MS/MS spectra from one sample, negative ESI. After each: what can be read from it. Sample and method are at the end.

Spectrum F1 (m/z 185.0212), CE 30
78.958 16 O3P-
103.039 2
110.984 100 CH4O4P- (loss of C3H6O2)
141.091 2
152.995 9 C3H6O5P- (loss of CH4O)
185.021 81 C4H10O6P- precursor
Result: Composition C4H10O6P-; not identified further. Likely class: Organic phosphoric acids and derivatives. Estimated probability 1.00. RT 9.4 min.

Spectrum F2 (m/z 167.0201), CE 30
61.987 1
69.008 1
82.953 1
96.019 3 C3H2N3O- (loss of C2HNO2)
97.003 1
124.014 22 C4H2N3O2- (loss of HNCO)
167.020 100 C5H3N4O3- precursor
Result: Uric acid, O=c1[nH]c(=O)c2[nH]c(O)nc2[nH]1; C5H4N4O3, [M-H]-. No standard was run. Likely class: Imidazopyrimidines. Estimated probability 0.96. RT 9.6 min.
Candidates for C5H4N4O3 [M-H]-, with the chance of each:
Uric acid, O=c1[nH]c(=O)c2[nH]c(O)nc2[nH]1, p=0.96
other, p=0.04

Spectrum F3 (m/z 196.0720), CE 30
59.013 17 C2H3O2- acetate or sugar cross-ring ion
67.029 2 C3H3N2-
98.024 2 C4H4NO2- (loss of C4H6N2O)
110.071 97 C5H8N3- (loss of C3H2O3)
114.055 5
132.056 7 C7H6N3- (loss of CH2O2 + H2O)
134.071 13 C7H8N3- (loss of CH2O3)
137.035 3 C6H5N2O2- (loss of C2H5NO)
152.082 9 C7H10N3O- (loss of CO2)
154.061 97 C6H8N3O2- (loss of C2H2O)
177.894 6
177.928 2
178.062 4 C8H8N3O2- (loss of H2O)
196.072 100 C8H10N3O3- precursor
Result: Level 2: N-Acetylhistidine | C8H11N3O3 | [M-H]- | CC(=O)NC(Cc1cnc[nH]1)C(=O)O. Class: Organic acids and derivatives / Carboxylic acids and derivatives. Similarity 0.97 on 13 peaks. RT 9.7 min.

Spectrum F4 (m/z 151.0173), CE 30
59.013 1 C2H3O2- (loss of CH4N2OS)
79.956 21
80.964 9 HO3S- (loss of C3H6N2)
87.055 1 C3H7N2O- (loss of O2S)
94.980 1 CH3O3S- (loss of C2H4N2)
106.980 14 C2H3O3S- (loss of CH4N2)
124.006 3 C2H6NO3S- (loss of HCN)
151.017 100 C3H7N2O3S- precursor
Result: Ion C3H7N2O3S-, likely [M-H]- of C3H8N2O3S; structure open. Likely class: Organic sulfonic acids and derivatives. Estimated probability 0.99. RT 9.8 min.
Candidates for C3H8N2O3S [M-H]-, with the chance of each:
NC=NCCS(=O)(=O)O (in silico), p=0.11
C=NNCCS(=O)(=O)O (in silico), p=0.10
other, p=0.79

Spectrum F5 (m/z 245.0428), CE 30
78.958 6 O3P-
152.995 63 C3H6O5P- (loss of C3H8O3)
171.006 21 C3H8O6P- (loss of C3H6O2)
245.043 100 C6H14O8P- precursor
Result: Composition C6H14O8P-; not identified further. Estimated probability 1.00. RT 10.0 min.

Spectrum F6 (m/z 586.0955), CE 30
78.958 100 O3P-
96.969 17 H2O4P-
134.046 9 C5H4N5-
158.924 16
174.979 7
211.001 4
221.021 3
257.043 5
272.957 31
318.999 82
328.045 25
346.056 51
408.012 53
586.095 21 C17H26N5O14P2- precursor
Result: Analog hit: Adenosine 5'-diphosphoribose | Nc1ncnc2c1ncn2C1OC(COP(=O)(O)OP(=O)(O)OCC2OC(O)C(O)C2O)C(O)C1O | [M-H]- | delta +28.0313 | +C2H4. (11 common, 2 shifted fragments) Formula C17H27N5O14P2, [M-H]-. The formula is firmer than the structure. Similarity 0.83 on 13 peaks. RT 10.0 min.

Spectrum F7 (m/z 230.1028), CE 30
74.024 82 C2H4NO2- glycinate
100.003 2 C3H2NO3-
111.080 36 C7H11O-
142.123 3 C8H16NO- (loss of C2O4)
168.102 8 C9H14NO2- (loss of CH2O3)
173.081 2 C8H13O4- (loss of C2H3NO)
186.113 5 C9H16NO3- (loss of CO2)
212.092 18 C10H14NO4- (loss of H2O)
230.103 100 C10H16NO5- precursor
Result: Suberyl glycine, C10H17NO5, [M-H]-, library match (level 2). SMILES O=C(O)CCCCCCC(O)=NCC(=O)O. Compound class: Organic acids and derivatives > Carboxylic acids and derivatives. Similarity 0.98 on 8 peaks. RT 10.1 min.

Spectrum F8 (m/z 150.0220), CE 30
79.956 12
80.917 1
80.964 60 HO3S- (loss of C4H7N)
105.954 1
106.980 1
150.022 100 C4H8NO3S- precursor
Result: Ion C4H8NO3S-, likely [M-H]- of C4H9NO3S; structure open. Likely class: Organic sulfonic acids and derivatives. Estimated probability 0.99. RT 10.1 min.
Candidates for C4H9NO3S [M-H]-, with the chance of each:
2-(ethylideneamino)ethanesulfonic acid, CC=NCCS(=O)(=O)O, p=0.23
1-(ethenylamino)ethanesulfonic acid, C=CNC(C)S(=O)(=O)O, p=0.21
pyrrolidine-2-sulfonic acid, O=S(=O)(O)C1CCCN1, p=0.07
other, p=0.49

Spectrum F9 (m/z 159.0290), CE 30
59.013 100 C2H3O2- acetate or sugar cross-ring ion
71.013 1 C3H3O2- (loss of C3H4O3)
87.008 3 C3H3O3- (loss of C3H4O2)
87.044 10 C4H7O2- (loss of C2O3)
97.028 3 C5H5O2- (loss of CH2O3)
97.065 1
99.925 7
114.919 3
114.948 14
115.039 68 C5H7O3- (loss of CO2)
115.076 1
116.927 35
159.029 38 C6H7O5- precursor
Result: [M-H]- of 2-oxoadipate (C6H8O5); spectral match. C(CC(=O)O)CC(=O)C(=O)O. (Organic acids and derivatives > Keto acids and derivatives). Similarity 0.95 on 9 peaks. RT 10.3 min.

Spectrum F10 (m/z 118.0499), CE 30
72.008 56 C2H2NO2- (loss of C2H6O)
73.982 2
74.024 100 C2H4NO2- glycinate
100.925 1
108.018 1
118.050 37 C4H8NO3- precursor
Result: threonine, CC(O)C(N)C(=O)O; C4H9NO3, [M-H]-. No standard was run. Likely class: Carboxylic acids and derivatives. Estimated probability 0.93. RT 10.3 min.
Candidates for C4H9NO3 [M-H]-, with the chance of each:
threonine, CC(O)C(N)C(=O)O, p=0.93
other, p=0.07

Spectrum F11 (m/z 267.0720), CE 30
59.013 2 C2H3O2-
71.013 9 C3H3O2-
75.008 22 C2H3O3-
85.028 12 C4H5O2-
87.008 4 C3H3O3-
91.039 3 C3H7O3-
95.013 2 C5H3O2-
99.008 6 C4H3O3-
113.023 21 C5H5O3-
126.002 2
129.018 2 C5H5O4-
157.013 2 C6H5O5-
207.050 3 C7H11O7- (loss of C2H4O2)
267.072 100 C9H15O9- precursor
Result: Composition C9H15O9-; not identified further. Estimated probability 1.00. RT 10.3 min.

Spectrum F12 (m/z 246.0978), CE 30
74.024 63 C2H4NO2-
109.065 4 C7H9O-
116.034 100 C4H6NO3-
127.075 7 C7H11O2-
129.055 7 C6H9O3-
153.055 4
228.087 21 C10H14NO5- (loss of H2O)
246.098 29 C10H16NO6- precursor
Result: Ion C10H16NO6-, likely [M-H]- of C10H17NO6; structure open. Likely class: Carboxylic acids and derivatives. Estimated probability 1.00. RT 10.5 min.
Candidates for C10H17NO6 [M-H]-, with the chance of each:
O=C(O)CCCCC(O)CC(=O)NCC(=O)O (in silico), p=0.21
other, p=0.79

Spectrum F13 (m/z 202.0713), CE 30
58.029 2 C2H4NO-
59.013 7 C2H3O2-
74.024 21 C2H4NO2-
83.049 12 C5H7O-
96.044 5 C5H6NO-
114.091 11 C6H12NO- (loss of C2O4)
116.071 18 C5H10NO2- (loss of C3H2O3)
117.018 6 C4H5O4- (loss of C4H7NO)
140.071 25 C7H10NO2- (loss of CH2O3)
142.050 42 C6H8NO3- (loss of C2H4O2)
158.081 16 C7H12NO3- (loss of CO2)
160.061 45 C6H10NO4- (loss of C2H2O)
184.061 12 C8H10NO4- (loss of H2O)
202.071 100 C8H12NO5- precursor
Result: Composition C8H12NO5-; not identified further. Likely class: Carboxylic acids and derivatives. Estimated probability 1.00. RT 10.5 min.

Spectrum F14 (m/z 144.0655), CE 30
58.029 21 C2H4NO- (loss of C4H6O2)
61.987 2
84.044 2 C4H6NO- (loss of C2H4O2)
85.028 2 C4H5O2- (loss of C2H5NO)
88.912 1
100.076 43 C5H10NO- (loss of CO2)
101.988 2
102.055 100 C4H8NO2- (loss of C2H2O)
126.055 15 C6H8NO2- (loss of H2O)
144.066 56 C6H10NO3- precursor
Result: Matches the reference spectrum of 4-acetamidobutanoate. Formula C6H11NO3, ion [M-H]-, structure C(=O)(O)CCCNC(C)=O. Compound class: Organic acids and derivatives / Carboxylic acids and derivatives. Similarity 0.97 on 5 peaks. RT 10.5 min.

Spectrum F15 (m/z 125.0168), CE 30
57.975 4 CNS- (loss of C4H5N)
98.006 100 C4H4NS- (loss of HCN)
125.017 48 C5H5N2S- precursor
Result: Ion C5H5N2S-, likely [M-H]- of C5H6N2S; structure open. Estimated probability 0.99. RT 10.6 min.
Candidates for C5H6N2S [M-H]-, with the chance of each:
2-isothiocyanato-2-methylpropanenitrile, CC(C)(C#N)N=C=S, p=0.07
CCC(C#N)SC#N (in silico), p=0.04
other, p=0.89

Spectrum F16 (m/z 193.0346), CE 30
59.013 73 C2H3O2-
71.013 26 C3H3O2-
72.992 75 C2HO3-
73.028 29 C3H5O2-
85.028 39 C4H5O2-
89.023 24 C3H5O3-
95.013 9 C5H3O2- (loss of CH6O5)
101.023 32 C4H5O3- (loss of C2H4O4)
103.003 36 C3H3O4- (loss of C3H6O3)
113.023 100 C5H5O3- (loss of CH4O4)
131.034 21 C5H7O4- (loss of CH2O3)
133.013 10 C4H5O5- (loss of C2H4O2)
157.013 7 C6H5O5- (loss of 2 H2O)
193.035 27 C6H9O7- precursor
Result: Composition C6H9O7-; not identified further. Likely class: Organooxygen compounds. Estimated probability 1.00. RT 10.6 min.

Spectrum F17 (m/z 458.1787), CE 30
78.958 8
128.034 35 C5H6NO3-
147.029 7 C5H7O5-
195.076 6 C9H11N2O3-
210.958 5
270.108 8
288.120 11
300.028 6
329.136 100
371.184 22
396.177 13 C19H22N7O3- (loss of CH2O3)
414.190 32
440.168 7 C20H22N7O5- (loss of H2O)
458.179 58 C20H24N7O6- precursor
Result: Composition C20H24N7O6-; not identified further. Likely class: Carboxylic acids and derivatives. Estimated probability 0.92. RT 10.6 min.

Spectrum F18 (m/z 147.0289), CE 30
50.974 1
57.033 8 C3H5O- (loss of C2H2O4)
85.028 16 C4H5O2- (loss of CH2O3)
101.023 11 C4H5O3- (loss of CH2O2)
103.039 16 C4H7O3- (loss of CO2)
121.105 2
129.018 100 C5H5O4- (loss of H2O)
147.029 31 C5H7O5- precursor
Result: Composition C5H7O5-; not identified further. Likely class: Hydroxy acids and derivatives. Estimated probability 0.92. RT 10.7 min.

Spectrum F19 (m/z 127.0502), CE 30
67.029 2 C3H3N2- (loss of C2H4O2)
71.024 1 C2H3N2O- (loss of C3H4O)
72.008 1 C2H2NO2- (loss of C3H5N)
74.024 1 C2H4NO2- (loss of C3H3N)
82.029 3 C4H4NO- (loss of CH3NO)
84.044 4 C4H6NO- (loss of HNCO)
97.040 1 C4H5N2O- (loss of CH2O)
99.055 2 C4H7N2O- (loss of CO)
107.024 1
109.040 11 C5H5N2O- (loss of H2O)
127.050 100 C5H7N2O2- precursor
Result: Composition C5H7N2O2-; not identified further. Estimated probability 1.00. RT 10.7 min.

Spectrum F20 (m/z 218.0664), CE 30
59.013 1
74.024 100 C2H4NO2-
99.044 8 C5H7O2-
101.023 7 C4H5O3-
112.076 2
116.034 95 C4H6NO3-
138.055 2
143.034 4
156.066 58 C7H10NO3- (loss of CH2O3)
158.045 6 C6H8NO4- (loss of C2H4O2)
200.056 14 C8H10NO5- (loss of H2O)
218.067 10 C8H12NO6- precursor
Result: Ion C8H12NO6-, likely [M-H]- of C8H13NO6; structure open. Likely class: Carboxylic acids and derivatives. Estimated probability 1.00. RT 10.7 min.
Candidates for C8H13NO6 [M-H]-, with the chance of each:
CC(O)(CC(=O)O)CC(=O)NCC(=O)O, p=0.28
other, p=0.72

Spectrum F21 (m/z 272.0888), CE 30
58.029 3
74.024 15 C2H4NO2-
86.024 8 C3H4NO2-
99.055 13 C4H7N2O-
128.034 50 C5H6NO3-
143.045 100 C5H7N2O3-
145.061 3
146.045 6 C5H8NO4-
166.098 4
167.045 3
179.045 11 C8H7N2O3- (loss of C2H7NO3)
210.088 16 C9H12N3O3- (loss of CH2O3)
254.078 4 C10H12N3O5- (loss of H2O)
272.089 3 C10H14N3O6- precursor
Result: Composition C10H14N3O6-; not identified further. Likely class: Carboxylic acids and derivatives. Estimated probability 1.00. RT 10.7 min.

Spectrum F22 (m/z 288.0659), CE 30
74.024 13 C2H4NO2-
116.016 6 C4H6NOS-
127.050 10 C5H7N2O2-
128.034 10 C5H6NO3-
159.077 8 C6H11N2O3-
160.007 100 C5H6NO3S-
167.045 6 C7H7N2O3-
167.082 13 C8H11N2O2-
179.045 10 C8H7N2O3-
195.077 14 C9H11N2O3- (loss of CH3NO2S)
210.088 15 C9H12N3O3- (loss of CH2O2S)
226.119 8
254.078 10 C10H12N3O5- (loss of H2S)
270.109 12
Result: Ion C10H14N3O5S-, likely [M-H]- of C10H15N3O5S; structure open. Likely class: Carboxylic acids and derivatives. Estimated probability 0.93. RT 10.7 min.
Candidates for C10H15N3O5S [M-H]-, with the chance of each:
O=C(O)CNC(=O)C(CS)NC(=O)C1CCC(=O)N1 (in silico), p=0.12
O=C(O)CNC(=O)C(CS)NC1=NC(C(=O)O)CC1, p=0.05
NC(CCC1=NC(C(=O)NCC(=O)O)CS1)C(=O)O, p=0.05
NC1CCC(=O)NC(C(=O)NCC(=O)O)CSC1=O, p=0.04
O=C(O)CNC(=O)C1CSC2(CCC(C(=O)O)N2)N1, p=0.03
other, p=0.71

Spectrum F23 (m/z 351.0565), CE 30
59.013 3
71.013 4 C3H3O2-
87.008 2
99.008 3
113.023 6 C5H5O3-
115.003 26 C4H3O4-
116.927 9
157.013 5 C6H5O5-
174.016 5
175.024 97 C6H7O6-
193.035 2
291.036 13 C10H11O10- (loss of C2H4O2)
333.046 3
351.057 100 C12H15O12- precursor
Result: Composition C12H15O12-; not identified further. Likely class: Dihydrofurans. Estimated probability 1.00. RT 10.8 min.

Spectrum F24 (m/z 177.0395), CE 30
59.013 5 C2H3O2-
71.049 16 C4H7O-
73.028 33 C3H5O2-
97.028 9 C5H5O2- (loss of CH4O4)
115.039 100 C5H7O3- (loss of CH2O3)
117.018 3
141.018 3
159.029 16 C6H7O5- (loss of H2O)
177.040 24 C6H9O6- precursor
Result: Composition C6H9O6-; not identified further. Estimated probability 1.00. RT 10.9 min.

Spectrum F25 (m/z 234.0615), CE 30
73.028 66 C3H5O2-
74.024 100 C2H4NO2-
97.028 10 C5H5O2-
99.008 14 C4H3O3-
112.039 11 C5H6NO2-
115.039 17 C5H7O3-
116.034 48 C4H6NO3-
141.018 9 C6H5O4- (loss of C2H7NO3)
154.050 26 C7H8NO3- (loss of CH4O4)
159.029 18 C6H7O5- (loss of C2H5NO2)
172.061 42 C7H10NO4- (loss of CH2O3)
174.040 10 C6H8NO5- (loss of C2H4O2)
216.051 15 C8H10NO6- (loss of H2O)
234.061 17 C8H12NO7- precursor
Result: Ion C8H12NO7-, likely [M-H]- of C8H13NO7; structure open. Likely class: Carboxylic acids and derivatives. Estimated probability 0.99. RT 10.9 min.
Candidates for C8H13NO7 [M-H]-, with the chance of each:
O=C(O)CNC(=O)CC(O)(CO)CC(=O)O (in silico), p=0.07
O=C(O)CNC(=O)CC(O)C(O)CC(=O)O (in silico), p=0.05
other, p=0.88

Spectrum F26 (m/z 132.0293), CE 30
51.936 1
71.013 24 C3H3O2- (loss of CH3NO2)
72.008 2
72.992 2
88.039 100 C3H6NO2- (loss of CO2)
89.053 1
104.071 1
114.019 5 C4H4NO3- (loss of H2O)
115.003 77 C4H3O4- (loss of NH3)
123.995 1
132.029 63 C4H6NO4- precursor
Result: Aspartic acid, NC(CC(=O)O)C(=O)O; C4H7NO4, [M-H]-. No standard was run. Likely class: Carboxylic acids and derivatives. Estimated probability 0.94. RT 10.9 min.
Candidates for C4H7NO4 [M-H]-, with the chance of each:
Aspartic acid, NC(CC(=O)O)C(=O)O, p=0.94
other, p=0.06

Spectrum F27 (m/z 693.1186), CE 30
78.958 46 O3P-
96.969 13 H2O4P-
134.046 2
150.979 2
192.990 1
211.001 5
346.055 100
Result: Composition C20H27N10O14P2-; not identified further. Likely class: Purine nucleotides. Estimated probability 0.98. RT 10.9 min.

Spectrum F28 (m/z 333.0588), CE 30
78.958 16 O3P-
80.964 4
96.969 4 H2O4P-
124.006 7
126.002 3
134.046 2
152.995 51 C3H6O5P-
158.924 5
166.017 9
167.021 2
168.013 4
171.005 4 C3H8O6P-
241.012 27 C6H10O8P- (loss of C3H8O3)
333.059 100 C9H18O11P- precursor
Result: Ion C9H18O11P-, likely [M-H]- of C9H19O11P; structure open. Estimated probability 0.96. RT 10.9 min.
Candidates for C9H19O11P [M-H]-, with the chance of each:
Glycerylphosphoinositol, O=P(O)(OCC(O)CO)OC1C(O)C(O)C(O)C(O)C1O, p=0.49
O=P(O)(OCC(O)CO)OC1OC(CO)C(O)C(O)C1O, p=0.07
O=P(O)(OC(CO)CO)OC1C(O)C(O)C(O)C(O)C1O (in silico), p=0.03
other, p=0.41

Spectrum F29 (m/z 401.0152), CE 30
78.958 100 O3P- metaphosphate
96.959 42
96.969 22 H2O4P- dihydrogen phosphate
121.028 7
134.046 7
158.925 89
176.935 11
176.995 16 C5H6O5P-
256.962 32 C8H5NO5P2-•
274.973 39 C8H7NO6P2-•
303.039 5
313.071 11
383.006 30
401.016 33 C10H15N2O11P2- precursor
Result: Level 2: TDP | C10H16N2O11P2 | [M-H]- | Cc1cn(C2CC(O)C(COP(=O)(O)OP(=O)(O)O)O2)c(=O)[nH]c1=O. Class: Pyrimidine nucleotides. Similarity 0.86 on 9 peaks. RT 11.0 min.

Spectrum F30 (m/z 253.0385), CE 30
80.964 10 HO3S-
96.897 1
96.959 100 HO4S-
127.075 7 C7H11O2-
156.926 2
171.065 6 C8H11O4- (loss of H2O3S)
234.904 14
253.038 31 C8H13O7S- precursor
Result: Ion C8H13O7S-, likely [M-H]- of C8H14O7S; structure open. Estimated probability 0.99. RT 11.1 min.

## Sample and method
Source: Mus musculus
Mass spectrometer: Thermo Q Exactive HF-X Orbitrap
Extract: acetonitrile/methanol/water 4/4/2
Material: Liver
Genotype: hepatic Pptc7 knockout
Method: HILIC negative mode
Treatment: fasting 18 h
Sample: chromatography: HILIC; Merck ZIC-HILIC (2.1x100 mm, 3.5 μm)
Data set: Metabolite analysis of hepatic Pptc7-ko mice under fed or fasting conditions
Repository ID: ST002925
